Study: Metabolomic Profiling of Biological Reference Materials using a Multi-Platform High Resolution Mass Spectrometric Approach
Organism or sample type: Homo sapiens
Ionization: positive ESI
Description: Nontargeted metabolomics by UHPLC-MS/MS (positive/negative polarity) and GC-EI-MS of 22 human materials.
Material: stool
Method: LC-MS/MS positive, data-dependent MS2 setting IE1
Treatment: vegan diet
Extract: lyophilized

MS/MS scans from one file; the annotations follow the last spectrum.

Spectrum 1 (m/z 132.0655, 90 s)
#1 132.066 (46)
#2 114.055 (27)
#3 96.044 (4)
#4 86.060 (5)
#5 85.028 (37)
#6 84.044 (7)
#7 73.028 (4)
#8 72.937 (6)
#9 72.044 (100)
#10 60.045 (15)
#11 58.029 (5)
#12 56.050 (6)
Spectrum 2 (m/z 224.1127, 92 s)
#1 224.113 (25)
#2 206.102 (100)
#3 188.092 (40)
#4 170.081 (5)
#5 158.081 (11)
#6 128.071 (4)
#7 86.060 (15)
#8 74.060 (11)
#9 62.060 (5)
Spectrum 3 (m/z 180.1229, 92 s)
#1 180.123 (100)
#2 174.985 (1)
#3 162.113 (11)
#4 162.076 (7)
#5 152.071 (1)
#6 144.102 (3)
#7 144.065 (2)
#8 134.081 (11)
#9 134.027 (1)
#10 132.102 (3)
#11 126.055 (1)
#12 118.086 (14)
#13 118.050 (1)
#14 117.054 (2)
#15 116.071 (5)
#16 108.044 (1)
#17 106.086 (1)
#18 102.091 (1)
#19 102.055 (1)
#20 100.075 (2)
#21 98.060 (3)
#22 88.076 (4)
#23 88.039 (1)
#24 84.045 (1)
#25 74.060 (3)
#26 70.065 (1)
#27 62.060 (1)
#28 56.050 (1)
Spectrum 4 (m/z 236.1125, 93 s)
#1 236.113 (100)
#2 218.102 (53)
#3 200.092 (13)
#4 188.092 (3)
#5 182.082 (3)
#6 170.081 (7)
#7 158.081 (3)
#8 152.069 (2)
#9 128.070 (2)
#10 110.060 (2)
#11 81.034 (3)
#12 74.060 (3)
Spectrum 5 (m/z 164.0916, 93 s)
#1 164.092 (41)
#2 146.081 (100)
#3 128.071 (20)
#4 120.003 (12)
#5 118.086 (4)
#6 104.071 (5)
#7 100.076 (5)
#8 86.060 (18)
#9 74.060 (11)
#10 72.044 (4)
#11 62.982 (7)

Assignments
1 (132.0655): Level 3: related to the [M+H-H2O]+ ion of Kanosamine, NC(C(O)C=O)C(O)C(O)CO, with -CH2O (-30.0106 Da). 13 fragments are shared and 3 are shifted. Ion formula C5H10NO3+. Treat the relationship as a lead only.
Fragment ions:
132.066: precursor
114.055: C5H8NO2+ (H2O lost)
96.044: C5H6NO+ (2 H2O lost)
86.060: C4H8NO+ (CH2O2 lost)
85.028: C4H5O2+ (CH5NO lost)
84.044: C4H6NO+ (CH4O2 lost)
73.028: C3H5O2+ (C2H5NO lost)
72.044: C3H6NO+ (C2H4O2 lost)
60.045: C2H6NO+ (C3H4O2 lost)
58.029: C2H4NO+ (C3H6O2 lost)
56.050: C3H6N+ (C2H4O3 lost)
2 (224.1127): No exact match. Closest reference: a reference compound, CC(NC(C=O)C(O)C(O)C(O)CO)C(O)O ([M+H]+ 254.1234), shifted by -30.0106 (-CH2O). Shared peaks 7, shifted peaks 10. Ion C8H18NO6+, neutral C8H17NO6.
Fragment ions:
224.113: precursor
206.102: C8H16NO5+ (H2O lost)
188.092: C8H14NO4+ (2 H2O lost)
170.081: C8H12NO3+ (3 H2O lost)
158.081: C7H12NO3+ (CH6O3 lost)
128.071: C6H10NO2+ (C2H8O4 lost)
86.060: C4H8NO+
74.060: C3H8NO+
62.060: C2H8NO+
3 (180.1229): Ion C7H18NO4+, likely [M+H]+ of C7H17NO4; structure open.
Structure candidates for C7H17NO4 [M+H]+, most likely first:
3-[bis(2-hydroxyethyl)amino]propane-1,2-diol, OCCN(CCO)CC(O)CO 0.28
2-[bis(2-hydroxyethyl)amino]propane-1,3-diol, OCCN(CCO)C(CO)CO 0.05
OCCCNCC(O)C(O)CO 0.04
CC(C(O)O)N(CCO)CCO (in silico) 0.03
not listed 0.60
Fragment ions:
180.123: precursor
162.113: C7H16NO3+ (H2O lost)
144.102: C7H14NO2+ (2 H2O lost)
134.081: C5H12NO3+ (C2H6O lost)
132.102: C6H14NO2+ (CH4O2 lost)
118.086: C5H12NO2+ (C2H6O2 lost)
118.050: C4H8NO3+ (C3H10O lost)
117.054: C5H9O3+ (C2H9NO lost)
116.071: C5H10NO2+ (C2H8O2 lost)
106.086: C4H12NO2+ (C3H6O2 lost)
102.091: C5H12NO+ (C2H6O3 lost)
102.055: C4H8NO2+ (C3H10O2 lost)
100.075: C5H10NO+ (C2H8O3 lost)
98.060: C5H8NO+ (C2H10O3 lost)
88.076: C4H10NO+ (C3H8O3 lost)
88.039: C3H6NO2+ (C4H12O2 lost)
84.045: C4H6NO+ (C3H12O3 lost)
74.060: C3H8NO+
70.065: C4H8N+
62.060: C2H8NO+
56.050: C3H6N+
4 (236.1125): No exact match. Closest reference: a known compound, O=CC(NCC(O)CO)C(O)C(O)C(O)CO ([M+H]+ 254.1234), shifted by -18.0106 (-H2O). 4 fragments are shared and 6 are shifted. That gives C9H18NO6+. Suggests water lost: an anhydro form, or an in-source dehydration ion of the same compound. The scaffold is a hypothesis.
Fragment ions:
236.113: precursor
218.102: C9H16NO5+ (H2O lost)
200.092: C9H14NO4+ (2 H2O lost)
188.092: C8H14NO4+ (CH4O2 lost)
170.081: C8H12NO3+ (CH6O3 lost)
158.081: C7H12NO3+ (C2H6O3 lost)
128.070: C6H10NO2+
110.060: C6H8NO+
81.034: C5H5O+
74.060: C3H8NO+
5 (164.0916): Ion C6H14NO4+, likely [M+H]+ of C6H13NO4; structure open.
Fragment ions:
164.092: precursor
146.081: C6H12NO3+ (H2O lost)
128.071: C6H10NO2+ (2 H2O lost)
118.086: C5H12NO2+ (CH2O2 lost)
104.071: C4H10NO2+ (C2H4O2 lost)
100.076: C5H10NO+ (CH2O2 + H2O lost)
86.060: C4H8NO+ (C2H6O3 lost)
74.060: C3H8NO+ (C3H6O3 lost)
72.044: C3H6NO+ (C3H8O3 lost)
